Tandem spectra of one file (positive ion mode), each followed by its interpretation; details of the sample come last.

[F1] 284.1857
> 81.0714 [3]
> 85.0291 [100] "C4H5O2+"
> 86.0331 [4]
> 93.0705 [2]
> 95.0863 [21] "C7H11+"
> 96.0897 [2]
> 123.0804 [6] "C8H11O+"
> 129.0786 [4]
> 141.0900 [2]
> 144.1012 [11] "C7H14NO2+"
> 197.0820 [4]
> 225.1117 [9] "C12H17O4+ (C3H9N lost)"
> 284.1854 [13] "precursor"
Annotation: Level 3: CAR 8:2 | C15H25NO4 | [M+H]+. The chain is known only by its carbons and double bonds. RT = 193 s

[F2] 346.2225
> 81.0713 [17]
> 85.0296 [80]
> 93.0705 [32] "C7H9+"
> 95.0857 [28] "C7H11+"
> 107.0850 [68] "C8H11+"
> 121.1015 [16] "C9H13+"
> 135.1168 [100] "C10H15+"
> 137.1329 [16] "C10H17+"
> 139.1116 [67] "C9H15O+"
> 141.0181 [89] "C6H5O4+"
> 144.1020 [21] "C7H14NO2+"
> 153.1280 [58] "C10H17O+"
> 170.0600 [34] "C11H8NO+"
> 185.1173 [19] "C10H17O3+"
> 203.1279 [23] "C10H19O4+"
> 241.1425 [35]
> 269.1388 [14] "C14H21O5+ (C3H11NO lost)"
> 346.2228 [64] "precursor"
Annotation: acylcarnitine; CAR 10:1;O2; C17H31NO6; [M+H]+. RT = 203 s

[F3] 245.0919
> 115.0542 [17] "C9H7+"
> 142.0650 [18] "C10H8N+"
> 170.0600 [100] "C11H8NO+ (C2H5NO2 lost)"
> 171.0630 [10]
Annotation: Likely formula C13H12N2O3 ([M+H]+, ion C13H13N2O3+). Likely class: Carboxylic acids and derivatives. RT = 202 s.
Structure candidates for C13H12N2O3 [M+H]+, most likely first: Indolyl-3-acryloylglycine, O=C(O)CNC(=O)C=Cc1c[nH]c2ccccc12, p=0.30; 2-[3-(1H-indol-2-yl)prop-2-enoylamino]acetic acid, O=C(O)CNC(=O)C=Cc1cc2ccccc2[nH]1, p=0.18; something else, p=0.52

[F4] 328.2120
> 81.0709 [12] "C6H9+"
> 85.0293 [100] "C4H5O2+"
> 107.0855 [9] "C8H11+"
> 109.1018 [9] "C8H13+"
> 121.1014 [16] "C9H13+"
> 123.1170 [45] "C9H15+"
> 127.0865 [9]
> 139.1111 [8] "C9H15O+"
> 144.1015 [23] "C7H14NO2+"
> 149.0592 [8] "C9H9O2+"
> 149.0963 [13] "C10H13O+"
> 151.1113 [19] "C10H15O+"
> 158.0963 [39] "C11H12N+"
> 165.0921 [10] "C10H13O2+"
> 167.1058 [10]
> 169.1216 [9] "C10H17O2+"
> 253.1429 [32] "C14H21O4+ (C3H9NO lost)"
> 328.2120 [18] "precursor"
Annotation: acylcarnitine; CAR 10:2;O; C17H29NO5; [M+H]+. RT = 183 s

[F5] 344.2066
> 85.0294 [85] "C4H5O2+"
> 95.0862 [15] "C7H11+"
> 109.1009 [31] "C8H13+"
> 119.0856 [51] "C9H11+"
> 121.1015 [9] "C9H13+"
> 137.0961 [100] "C9H13O+"
> 144.1015 [24] "C7H14NO2+"
> 147.0811 [24] "C10H11O+"
> 157.0488 [9] "C7H9O4+"
> 163.0749 [12] "C10H11O2+"
> 165.0913 [49] "C10H13O2+"
> 183.1015 [14] "C10H15O3+"
> 201.1122 [12] "C10H17O4+"
> 239.1279 [19] "C13H19O4+"
> 267.1200 [11]
> 285.1314 [10]
> 342.2267 [11]
> 344.2074 [69] "precursor"
Annotation: [M+H]+ of CAR 10:2;O2, C17H29NO6 (rule-based lipid annotation). RT = 191 s

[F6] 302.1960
> 85.0291 [100] "C4H5O2+"
> 91.0557 [17]
> 99.0810 [37] "C6H11O+"
> 105.0701 [33] "C8H9+"
> 117.0709 [17] "C9H9+"
> 119.0854 [56] "C9H11+"
> 129.0706 [18] "C10H9+"
> 131.0850 [17] "C10H11+"
> 133.1012 [39] "C10H13+"
> 141.0917 [17] "C8H13O2+"
> 143.0848 [28] "C11H11+"
> 144.1019 [49] "C7H14NO2+"
> 145.0490 [19] "C6H9O4+"
> 147.0804 [48] "C10H11O+"
> 161.0961 [79] "C11H13O+"
> 170.0602 [99]
> 189.0926 [22]
> 302.1971 [93] "precursor"
Annotation: acylcarnitine; CAR 8:1;O; C15H27NO5; [M+H]+. RT = 201 s

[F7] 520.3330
> 87.0451 [4]
> 89.0604 [73] "C4H9O2+ (piece *CCOCCO)"
> 90.0640 [4]
> 131.0704 [4]
> 133.0861 [100] "C6H13O3+ (piece *CCOCCOCCO)"
> 134.0896 [8]
> 175.0932 [3]
> 177.1117 [43] "C8H17O4+ (piece *CCOCCOCCOCCO)"
> 178.1158 [5]
> 197.0815 [2]
> 203.0696 [7] "C12H11O3+"
> 221.1383 [7] "C10H21O5+ (piece *CCOCCOCCOCCOCCO)"
> 265.1054 [3]
> 265.1648 [3]
> 293.1463 [3]
> 503.3073 [18] "C22H47O12+ (NH3 lost)"
> 504.3120 [4]
> 518.3475 [55]
Annotation: Best structure, with high confidence: undecaethylene glycol, OCCOCCOCCOCCOCCOCCOCCOCCOCCOCCOCCO (C22H46O12, [M+NH4]+). Likely class: Organooxygen compounds. RT = 192 s.
Structure candidates for C22H46O12 [M+NH4]+, most likely first: undecaethylene glycol, OCCOCCOCCOCCOCCOCCOCCOCCOCCOCCOCCO, p=0.92; something else, p=0.08

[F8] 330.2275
> 81.0704 [42] "C6H9+"
> 85.0293 [100] "C4H5O2+"
> 93.0696 [9] "C7H9+"
> 105.0342 [21] "C7H5O+"
> 107.0856 [15] "C8H11+"
> 109.1015 [12] "C8H13+"
> 123.1161 [38] "C9H15+"
> 125.0964 [52] "C8H13O+"
> 135.1169 [15] "C10H15+"
> 144.1020 [28] "C7H14NO2+"
> 147.0444 [22] "C9H7O2+"
> 149.0598 [73] "C9H9O2+"
> 151.1132 [12]
> 170.0599 [9]
> 188.1635 [12]
> 255.1599 [18] "C14H23O4+ (C3H9NO lost)"
> 328.2114 [64]
> 330.2273 [39] "precursor"
Annotation: Lipid: CAR 10:1;O (C17H31NO5, [M+H]+). RT = 206 s

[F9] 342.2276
> 81.0705 [14] "C6H9+"
> 85.0293 [100] "C4H5O2+"
> 93.0704 [9] "C7H9+"
> 95.0860 [24] "C7H11+"
> 105.0700 [6] "C8H9+"
> 107.0855 [8] "C8H11+"
> 121.1014 [21] "C9H13+"
> 123.1170 [14] "C9H15+"
> 135.1166 [22] "C10H15+"
> 139.1117 [16] "C9H15O+"
> 144.1015 [25] "C7H14NO2+"
> 145.1014 [16] "C11H13+"
> 147.1168 [8] "C11H15+"
> 153.1275 [8] "C10H17O+"
> 163.1122 [22] "C11H15O+"
> 181.1221 [13] "C11H17O2+"
> 267.1595 [8] "C15H23O4+ (C3H9NO lost)"
> 342.2284 [56] "precursor"
Annotation: Level 3: CAR 11:2;O | C18H31NO5 | [M+H]+. The places of the oxygens and of any double bond are not determined. RT = 207 s

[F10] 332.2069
> 85.0293 [100] "C4H5O2+"
> 97.1016 [13] "C7H13+"
> 107.0857 [7] "C8H11+"
> 123.1173 [30] "C9H15+"
> 125.0961 [38] "C8H13O+"
> 144.1015 [20] "C7H14NO2+"
> 149.0601 [28] "C9H9O2+"
> 151.1120 [12] "C10H15O+"
> 158.0963 [34] "C11H12N+"
> 171.1012 [29] "C9H15O3+"
> 175.0865 [8]
> 189.1124 [30] "C9H17O4+"
> 227.1275 [18] "C12H19O4+"
> 253.1433 [23] "C14H21O4+ (C2H9NO2 lost)"
> 255.1217 [9]
> 273.1333 [12] "C13H21O6+ (C3H9N lost)"
> 330.2280 [37]
> 332.2072 [41] "precursor"
Annotation: Fragments are those of a acylcarnitine. Mass fits CAR 9:1;O2, C16H29NO6, as [M+H]+. RT = 183 s

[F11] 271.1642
> 83.0608 [3]
> 84.0451 [37] "C4H6NO+"
> 85.0274 [3]
> 95.0872 [3]
> 97.1016 [5] "C7H13+"
> 101.0718 [4]
> 105.0712 [3]
> 125.0958 [7] "C8H13O+"
> 129.0662 [9] "C5H9N2O2+"
> 130.0500 [100] "C5H8NO3+"
> 131.0538 [5]
> 142.1222 [4] "C8H16NO+"
> 147.0765 [14] "C5H11N2O3+"
> 158.1180 [3]
> 160.0766 [3]
> 208.1691 [3]
> 220.1701 [6]
> 238.1802 [6]
Annotation: Likely formula C13H22N2O4 ([M+H]+, ion C13H23N2O4+). Likely class: Carboxylic acids and derivatives. RT = 207 s

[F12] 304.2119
> 85.0291 [100] "C4H5O2+"
> 86.0322 [5]
> 97.1004 [4]
> 103.0395 [5] "C4H7O3+"
> 119.0870 [2]
> 125.0963 [7] "C8H13O+"
> 130.0652 [3]
> 144.1018 [22] "C7H14NO2+"
> 145.0498 [12] "C6H9O4+"
> 146.0605 [5] "C9H8NO+"
> 159.0915 [6]
> 188.0684 [5]
> 204.1241 [2]
> 227.1274 [7] "C12H19O4+ (C3H11NO lost)"
> 245.1395 [4]
> 247.0845 [2]
> 261.1027 [2]
> 304.2123 [41] "precursor"
Annotation: Fragments are those of a acylcarnitine. Mass fits CAR 8:0;O, C15H29NO5, as [M+H]+. RT = 193 s

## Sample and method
Sample origin: Homo sapiens
Mass spectrometer: impact
This injection: method: C18 RP-UHPLC, positive mode, Bruker Maxis Impact; clinical group: non-type 1 diabetes; material: Urine
Project: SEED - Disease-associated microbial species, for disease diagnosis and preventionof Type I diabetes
